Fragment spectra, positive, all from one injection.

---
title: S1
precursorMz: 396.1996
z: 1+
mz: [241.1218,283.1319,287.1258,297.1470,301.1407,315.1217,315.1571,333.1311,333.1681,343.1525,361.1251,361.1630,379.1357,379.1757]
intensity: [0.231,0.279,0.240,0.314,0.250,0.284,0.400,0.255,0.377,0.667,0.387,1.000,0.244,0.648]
assignment: [null,"C18H19O3+","C17H19O4+","C19H21O3+",null,"C18H19O5+","C19H23O4+","C18H21O6+","C19H25O5+","C20H23O5+",null,"C20H25O6+",null,null]
-> Ion C20H30NO7+, likely [M+NH4]+ of C20H26O7; structure open. RT = 5.8 min

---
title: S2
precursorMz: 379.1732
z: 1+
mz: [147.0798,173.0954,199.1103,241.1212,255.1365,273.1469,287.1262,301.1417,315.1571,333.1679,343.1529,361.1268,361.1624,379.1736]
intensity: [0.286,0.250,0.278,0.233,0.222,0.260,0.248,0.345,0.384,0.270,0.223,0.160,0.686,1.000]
assignment: ["C10H11O+","C12H13O+","C14H15O+","C16H17O2+","C17H19O2+","C17H21O3+","C17H19O4+","C18H21O4+","C19H23O4+","C19H25O5+","C20H23O5+",null,"C20H25O6+","C20H27O7+ (precursor)"]
-> The ion is C20H27O7+. RT = 6.2 min

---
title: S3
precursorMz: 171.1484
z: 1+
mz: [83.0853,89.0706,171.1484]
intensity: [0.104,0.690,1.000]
assignment: ["C6H11+","C3H9N2O+","C9H19N2O+ (precursor)"]
-> Ion C9H19N2O+, likely [M+H]+ of C9H18N2O; structure open. RT = 5.5 min.
Ranked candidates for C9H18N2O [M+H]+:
- 8% 2-amino-N-cyclohexylpropanamide, CC(N)C(=O)NC1CCCCC1
- 4% 2-(methylamino)-N-(1-methylcyclopentyl)acetamide, CNCC(=O)NC1(C)CCCC1
- 4% 1-Cyclohexyl-3-ethylurea, CCNC(=O)NC1CCCCC1
- 84% something else

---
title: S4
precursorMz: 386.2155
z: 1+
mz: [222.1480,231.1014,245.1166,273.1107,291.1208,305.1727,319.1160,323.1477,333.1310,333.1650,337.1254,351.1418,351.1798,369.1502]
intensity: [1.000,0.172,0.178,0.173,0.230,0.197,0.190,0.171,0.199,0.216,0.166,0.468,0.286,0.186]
assignment: ["C13H20NO2+",null,null,"C16H17O4+","C16H19O5+","C18H25O4+",null,"C17H23O6+",null,null,null,null,"C19H27O6+",null]
-> The ion is C19H32NO7+. RT = 6.1 min

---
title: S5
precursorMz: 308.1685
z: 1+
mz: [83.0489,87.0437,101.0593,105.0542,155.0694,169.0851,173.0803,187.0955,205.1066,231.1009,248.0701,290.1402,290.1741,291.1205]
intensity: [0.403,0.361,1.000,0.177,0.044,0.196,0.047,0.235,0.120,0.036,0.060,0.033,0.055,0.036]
assignment: ["C5H7O+","C4H7O2+","C5H9O2+","C4H9O3+","C8H11O3+","C9H13O3+","C8H13O4+","C9H15O4+","C9H17O5+",null,null,null,null,null]
-> Ion C13H26NO7+, likely [M+NH4]+ of C13H22O7; structure open. RT = 5.8 min.
Ranked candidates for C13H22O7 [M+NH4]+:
- 13% COC(=O)CC(C)OC(=O)CC(C)OC(=O)CC(C)O
- 4% 3-[3-(4-hydroxybutanoyloxy)pentanoyloxy]butanoic acid, CCC(CC(=O)OC(C)CC(=O)O)OC(=O)CCCO
- 83% something else

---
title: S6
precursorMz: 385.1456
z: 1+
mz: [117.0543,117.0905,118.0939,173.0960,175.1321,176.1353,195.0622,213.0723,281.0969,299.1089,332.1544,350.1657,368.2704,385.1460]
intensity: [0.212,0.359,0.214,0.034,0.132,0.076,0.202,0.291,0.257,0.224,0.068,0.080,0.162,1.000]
assignment: ["C5H9O3+","C6H13O2+",null,"C12H13O+","C9H19O3+",null,"C8H12NaO4+","C8H14NaO5+",null,"C12H20NaO7+",null,null,null,"C16H26NaO9+ (precursor)"]
-> Ion C16H26NaO9+, likely [M+Na]+ of C16H26O9; structure open. RT = 6.2 min.
Ranked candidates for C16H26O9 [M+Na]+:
- 46% CC(O)CC(=O)OC(C)CC(=O)OC(C)CC(=O)OC(C)CC(=O)O
- 4% CCC(O)C(=O)OC(CC)C(=O)OC(CC)C(=O)OC(CC)C(=O)O
- 50% something else

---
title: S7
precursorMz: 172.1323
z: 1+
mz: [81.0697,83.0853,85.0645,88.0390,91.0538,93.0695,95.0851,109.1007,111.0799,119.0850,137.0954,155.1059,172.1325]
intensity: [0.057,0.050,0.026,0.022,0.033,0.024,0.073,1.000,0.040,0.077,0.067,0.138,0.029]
assignment: ["C6H9+","C6H11+",null,null,null,null,"C7H11+","C8H13+",null,"C9H11+","C9H13O+","C9H15O2+","C9H18NO2+ (precursor)"]
-> Ion C9H18NO2+, likely [M+NH4]+ of C9H14O2; structure open. RT = 5.8 min

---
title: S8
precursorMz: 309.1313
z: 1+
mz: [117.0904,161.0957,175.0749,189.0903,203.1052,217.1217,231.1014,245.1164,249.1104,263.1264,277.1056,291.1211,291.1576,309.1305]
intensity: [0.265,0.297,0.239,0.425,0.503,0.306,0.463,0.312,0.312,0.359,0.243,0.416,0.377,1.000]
assignment: ["C6H13O2+","C11H13O+","C11H11O2+","C12H13O2+","C13H15O2+","C14H17O2+","C14H15O3+","C15H17O3+","C14H17O4+","C15H19O4+","C15H17O5+","C16H19O5+",null,"C16H21O6+ (precursor)"]
-> The ion is C16H21O6+. RT = 5.5 min

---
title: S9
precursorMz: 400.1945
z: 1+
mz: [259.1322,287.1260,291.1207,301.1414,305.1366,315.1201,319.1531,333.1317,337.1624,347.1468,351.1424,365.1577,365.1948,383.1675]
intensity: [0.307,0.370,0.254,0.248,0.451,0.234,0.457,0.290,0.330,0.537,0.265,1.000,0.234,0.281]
assignment: ["C16H19O3+","C17H19O4+","C16H19O5+","C18H21O4+","C17H21O5+",null,"C18H23O5+","C18H21O6+","C18H25O6+","C19H23O6+","C18H23O7+","C19H25O7+",null,"C19H27O8+"]
-> Ion C19H30NO8+, likely [M+NH4]+ of C19H26O8; structure open. RT = 5.7 min

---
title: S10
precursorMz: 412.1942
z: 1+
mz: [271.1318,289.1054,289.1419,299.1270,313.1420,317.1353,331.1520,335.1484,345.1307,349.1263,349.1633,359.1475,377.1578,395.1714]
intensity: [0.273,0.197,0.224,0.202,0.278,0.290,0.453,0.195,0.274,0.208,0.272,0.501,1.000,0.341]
assignment: ["C17H19O3+",null,"C17H21O4+","C18H19O4+","C19H21O4+",null,"C19H23O5+","C18H23O6+","C19H21O6+","C18H21O7+","C19H25O6+","C20H23O6+","C20H25O7+",null]
-> Ion C20H30NO8+, likely [M+NH4]+ of C20H26O8; structure open. RT = 5.5 min

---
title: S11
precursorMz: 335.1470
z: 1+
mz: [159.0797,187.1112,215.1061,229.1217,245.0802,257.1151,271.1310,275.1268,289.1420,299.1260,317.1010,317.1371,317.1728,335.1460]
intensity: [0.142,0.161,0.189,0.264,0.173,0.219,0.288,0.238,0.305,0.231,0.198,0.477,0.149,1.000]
assignment: ["C11H11O+","C13H15O+","C14H15O2+","C15H17O2+","C14H13O4+",null,"C17H19O3+","C16H19O4+","C17H21O4+","C18H19O4+",null,"C18H21O5+",null,"C18H23O6+ (precursor)"]
-> The ion is C18H23O6+. RT = 5.4 min

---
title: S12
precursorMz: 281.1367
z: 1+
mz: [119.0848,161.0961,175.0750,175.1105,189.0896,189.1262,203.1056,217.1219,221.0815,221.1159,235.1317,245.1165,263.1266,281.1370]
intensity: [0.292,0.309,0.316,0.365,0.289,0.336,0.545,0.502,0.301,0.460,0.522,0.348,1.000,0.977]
assignment: ["C9H11+","C11H13O+","C11H11O2+","C12H15O+","C12H13O2+","C13H17O+","C13H15O2+","C14H17O2+",null,"C13H17O3+","C14H19O3+","C15H17O3+","C15H19O4+","C15H21O5+ (precursor)"]
-> The ion is C15H21O5+. RT = 5.5 min

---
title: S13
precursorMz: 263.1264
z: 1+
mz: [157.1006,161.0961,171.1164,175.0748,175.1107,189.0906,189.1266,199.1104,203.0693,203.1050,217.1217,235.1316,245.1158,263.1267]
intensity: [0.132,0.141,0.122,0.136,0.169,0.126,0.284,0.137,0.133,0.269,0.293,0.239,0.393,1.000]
assignment: ["C12H13+","C11H13O+","C13H15+","C11H11O2+","C12H15O+","C12H13O2+","C13H17O+","C14H15O+","C12H11O3+","C13H15O2+","C14H17O2+","C14H19O3+","C15H17O3+","C15H19O4+ (precursor)"]
-> The ion is C15H19O4+. RT = 6.0 min

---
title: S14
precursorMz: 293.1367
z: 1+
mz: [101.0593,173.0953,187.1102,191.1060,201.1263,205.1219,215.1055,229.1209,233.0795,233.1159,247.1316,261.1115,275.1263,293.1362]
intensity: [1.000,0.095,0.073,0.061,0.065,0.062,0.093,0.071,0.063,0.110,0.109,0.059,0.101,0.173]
assignment: ["C5H9O2+","C12H13O+","C13H15O+","C12H15O2+","C14H17O+","C13H17O2+","C14H15O2+","C15H17O2+","C13H13O4+","C14H17O3+","C15H19O3+","C15H17O4+","C16H19O4+","C16H21O5+ (precursor)"]
-> The ion is C16H21O5+. RT = 6.0 min

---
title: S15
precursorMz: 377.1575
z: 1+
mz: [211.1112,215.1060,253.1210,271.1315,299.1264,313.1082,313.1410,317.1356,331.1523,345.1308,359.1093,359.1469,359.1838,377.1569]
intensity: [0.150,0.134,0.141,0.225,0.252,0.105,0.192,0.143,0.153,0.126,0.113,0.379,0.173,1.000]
assignment: ["C15H15O+","C14H15O2+","C17H17O2+","C17H19O3+","C18H19O4+",null,"C19H21O4+",null,"C19H23O5+","C19H21O6+",null,"C20H23O6+",null,"C20H25O7+ (precursor)"]
-> The ion is C20H25O7+. RT = 5.6 min

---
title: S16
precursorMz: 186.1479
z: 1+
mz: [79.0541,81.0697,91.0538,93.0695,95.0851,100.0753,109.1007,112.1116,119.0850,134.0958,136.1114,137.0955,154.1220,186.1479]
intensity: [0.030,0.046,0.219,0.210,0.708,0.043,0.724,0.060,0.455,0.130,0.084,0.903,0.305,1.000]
assignment: [null,"C6H9+","C7H7+","C7H9+","C7H11+","C5H10NO+","C8H13+","C7H14N+","C9H11+","C9H12N+","C9H14N+","C9H13O+","C9H16NO+","C10H20NO2+ (precursor)"]
-> The ion is C10H20NO2+. RT = 5.8 min

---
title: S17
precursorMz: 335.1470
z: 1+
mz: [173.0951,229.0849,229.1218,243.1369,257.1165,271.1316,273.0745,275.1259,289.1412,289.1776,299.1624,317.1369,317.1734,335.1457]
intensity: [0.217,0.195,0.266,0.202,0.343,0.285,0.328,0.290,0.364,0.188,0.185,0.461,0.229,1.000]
assignment: ["C12H13O+","C14H13O3+","C15H17O2+","C16H19O2+","C16H17O3+","C17H19O3+","C15H13O5+","C16H19O4+","C17H21O4+",null,null,"C18H21O5+",null,"C18H23O6+ (precursor)"]
-> The ion is C18H23O6+. RT = 6.1 min

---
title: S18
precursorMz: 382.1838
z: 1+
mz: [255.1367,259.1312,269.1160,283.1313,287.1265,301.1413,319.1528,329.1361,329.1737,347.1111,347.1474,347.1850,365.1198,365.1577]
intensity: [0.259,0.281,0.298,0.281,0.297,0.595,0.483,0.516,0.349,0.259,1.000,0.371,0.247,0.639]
assignment: ["C17H19O2+","C16H19O3+","C17H17O3+","C18H19O3+","C17H19O4+","C18H21O4+","C18H23O5+","C19H21O5+",null,null,"C19H23O6+",null,null,"C19H25O7+"]
-> Ion C19H28NO7+, likely [M+NH4]+ of C19H24O7; structure open. RT = 5.4 min

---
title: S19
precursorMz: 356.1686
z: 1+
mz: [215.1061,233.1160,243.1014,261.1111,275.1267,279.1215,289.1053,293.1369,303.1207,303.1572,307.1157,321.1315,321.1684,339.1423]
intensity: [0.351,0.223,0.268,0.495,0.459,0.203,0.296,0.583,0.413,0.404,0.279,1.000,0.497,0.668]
assignment: ["C14H15O2+","C14H17O3+","C15H15O3+","C15H17O4+","C16H19O4+","C15H19O5+","C16H17O5+","C16H21O5+","C17H19O5+",null,"C16H19O6+","C17H21O6+",null,"C17H23O7+"]
-> Ion C17H26NO7+, likely [M+NH4]+ of C17H22O7; structure open. RT = 5.4 min

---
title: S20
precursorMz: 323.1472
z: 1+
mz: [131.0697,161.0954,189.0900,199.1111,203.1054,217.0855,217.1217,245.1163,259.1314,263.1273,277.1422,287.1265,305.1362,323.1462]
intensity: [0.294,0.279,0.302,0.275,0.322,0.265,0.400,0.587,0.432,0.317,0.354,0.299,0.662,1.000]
assignment: ["C6H11O3+","C11H13O+","C12H13O2+","C14H15O+","C13H15O2+","C13H13O3+","C14H17O2+","C15H17O3+","C16H19O3+","C15H19O4+","C16H21O4+","C17H19O4+","C17H21O5+","C17H23O6+ (precursor)"]
-> The ion is C17H23O6+. RT = 5.6 min

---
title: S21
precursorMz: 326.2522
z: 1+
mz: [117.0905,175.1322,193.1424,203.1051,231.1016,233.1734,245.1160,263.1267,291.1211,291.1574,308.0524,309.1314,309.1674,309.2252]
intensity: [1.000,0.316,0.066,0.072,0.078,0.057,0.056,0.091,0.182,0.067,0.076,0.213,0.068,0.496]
assignment: ["C6H13O2+","C9H19O3+","C9H21O4+",null,null,"C12H25O4+",null,null,null,null,null,null,null,"C15H33O6+"]
-> Ion C15H36NO6+, likely [M+NH4]+ of C15H32O6; structure open. Likely class: Organooxygen compounds. RT = 5.4 min

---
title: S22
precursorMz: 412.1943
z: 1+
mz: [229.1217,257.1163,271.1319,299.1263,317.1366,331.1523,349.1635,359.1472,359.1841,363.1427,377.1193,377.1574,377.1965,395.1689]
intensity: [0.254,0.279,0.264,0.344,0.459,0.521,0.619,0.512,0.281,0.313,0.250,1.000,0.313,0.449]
assignment: ["C15H17O2+",null,"C17H19O3+","C18H19O4+","C18H21O5+","C19H23O5+","C19H25O6+","C20H23O6+",null,"C19H23O7+",null,"C20H25O7+",null,"C20H27O8+"]
-> Ion C20H30NO8+, likely [M+NH4]+ of C20H26O8; structure open. RT = 5.9 min

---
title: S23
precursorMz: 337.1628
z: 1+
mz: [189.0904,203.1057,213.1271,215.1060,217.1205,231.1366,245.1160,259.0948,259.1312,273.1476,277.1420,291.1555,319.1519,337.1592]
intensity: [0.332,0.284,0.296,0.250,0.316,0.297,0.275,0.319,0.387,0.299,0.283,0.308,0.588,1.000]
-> No annotation. RT = 5.8 min

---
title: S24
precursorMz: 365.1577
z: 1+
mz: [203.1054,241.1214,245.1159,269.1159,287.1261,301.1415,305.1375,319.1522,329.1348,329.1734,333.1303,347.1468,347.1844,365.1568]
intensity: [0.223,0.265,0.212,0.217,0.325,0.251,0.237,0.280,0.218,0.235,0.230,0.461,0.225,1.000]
assignment: ["C13H15O2+","C16H17O2+","C15H17O3+","C17H17O3+","C17H19O4+","C18H21O4+","C17H21O5+","C18H23O5+",null,null,null,"C19H23O6+",null,"C19H25O7+ (precursor)"]
-> The ion is C19H25O7+. RT = 6.1 min

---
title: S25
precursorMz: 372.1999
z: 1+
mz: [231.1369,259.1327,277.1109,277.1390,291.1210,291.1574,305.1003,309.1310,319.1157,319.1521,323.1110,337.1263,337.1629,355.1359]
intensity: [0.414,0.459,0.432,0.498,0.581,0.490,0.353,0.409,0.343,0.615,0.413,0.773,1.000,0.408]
assignment: ["C15H19O2+","C16H19O3+",null,null,"C16H19O5+","C17H23O4+",null,"C16H21O6+",null,"C18H23O5+",null,null,"C18H25O6+",null]
-> Ion C18H30NO7+, likely [M+NH4]+ of C18H26O7; structure open. RT = 5.8 min

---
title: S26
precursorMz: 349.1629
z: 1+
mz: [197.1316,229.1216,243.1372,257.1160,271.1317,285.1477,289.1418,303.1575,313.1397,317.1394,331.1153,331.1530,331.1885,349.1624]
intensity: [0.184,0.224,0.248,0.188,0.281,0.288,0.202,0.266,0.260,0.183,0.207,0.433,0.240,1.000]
assignment: ["C15H17+","C15H17O2+","C16H19O2+","C16H17O3+","C17H19O3+","C18H21O3+","C17H21O4+","C18H23O4+",null,null,null,"C19H23O5+",null,"C19H25O6+ (precursor)"]
-> The ion is C19H25O6+. RT = 6.1 min

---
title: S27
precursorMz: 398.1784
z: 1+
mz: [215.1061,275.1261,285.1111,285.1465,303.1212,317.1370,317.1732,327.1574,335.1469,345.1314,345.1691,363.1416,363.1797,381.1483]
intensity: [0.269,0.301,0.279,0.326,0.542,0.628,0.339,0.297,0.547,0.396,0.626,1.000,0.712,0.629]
assignment: ["C14H15O2+","C16H19O4+","C17H17O4+","C18H21O3+","C17H19O5+","C18H21O5+",null,null,"C18H23O6+","C19H21O6+",null,"C19H23O7+",null,null]
-> Ion C19H28NO8+, likely [M+NH4]+ of C19H24O8; structure open. RT = 5.9 min

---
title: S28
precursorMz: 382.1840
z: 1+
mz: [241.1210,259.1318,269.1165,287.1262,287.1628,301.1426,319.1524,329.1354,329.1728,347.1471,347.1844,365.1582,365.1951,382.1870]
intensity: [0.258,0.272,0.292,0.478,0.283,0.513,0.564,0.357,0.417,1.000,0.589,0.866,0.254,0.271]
assignment: ["C16H17O2+","C16H19O3+","C17H17O3+","C17H19O4+","C18H23O3+","C18H21O4+","C18H23O5+",null,null,"C19H23O6+",null,"C19H25O7+",null,"C19H28NO7+ (precursor)"]
-> Ion C19H28NO7+, likely [M+NH4]+ of C19H24O7; structure open. RT = 6.1 min

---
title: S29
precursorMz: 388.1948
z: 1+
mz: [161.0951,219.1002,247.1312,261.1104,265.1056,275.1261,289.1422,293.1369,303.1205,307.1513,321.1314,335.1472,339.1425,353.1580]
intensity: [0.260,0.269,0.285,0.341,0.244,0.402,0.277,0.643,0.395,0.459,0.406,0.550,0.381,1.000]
assignment: ["C11H13O+",null,"C15H19O3+","C15H17O4+",null,"C16H19O4+","C17H21O4+","C16H21O5+","C17H19O5+",null,"C17H21O6+","C18H23O6+","C17H23O7+","C18H25O7+"]
-> Ion C18H30NO8+, likely [M+NH4]+ of C18H26O8; structure open. RT = 5.9 min

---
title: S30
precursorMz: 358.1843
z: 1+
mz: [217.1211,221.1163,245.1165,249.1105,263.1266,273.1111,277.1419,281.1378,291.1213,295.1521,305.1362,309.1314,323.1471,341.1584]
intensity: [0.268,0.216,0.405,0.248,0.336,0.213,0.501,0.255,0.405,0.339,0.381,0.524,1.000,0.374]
assignment: ["C14H17O2+","C13H17O3+","C15H17O3+","C14H17O4+","C15H19O4+","C16H17O4+","C16H21O4+","C15H21O5+","C16H19O5+","C16H23O5+","C17H21O5+","C16H21O6+","C17H23O6+","C17H25O7+"]
-> Ion C17H28NO7+, likely [M+NH4]+ of C17H24O7; structure open. Likely class: Prenol lipids. RT = 6.1 min

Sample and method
Source given for the study: environmental samples
Acquired on: Q Exactive
Extract: solid phase extraction (PPL), methanol
Material: soil dissolved organic matter
Setting: Amazon rain-forest soil
Method: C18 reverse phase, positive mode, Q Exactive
Title: Soil DOM
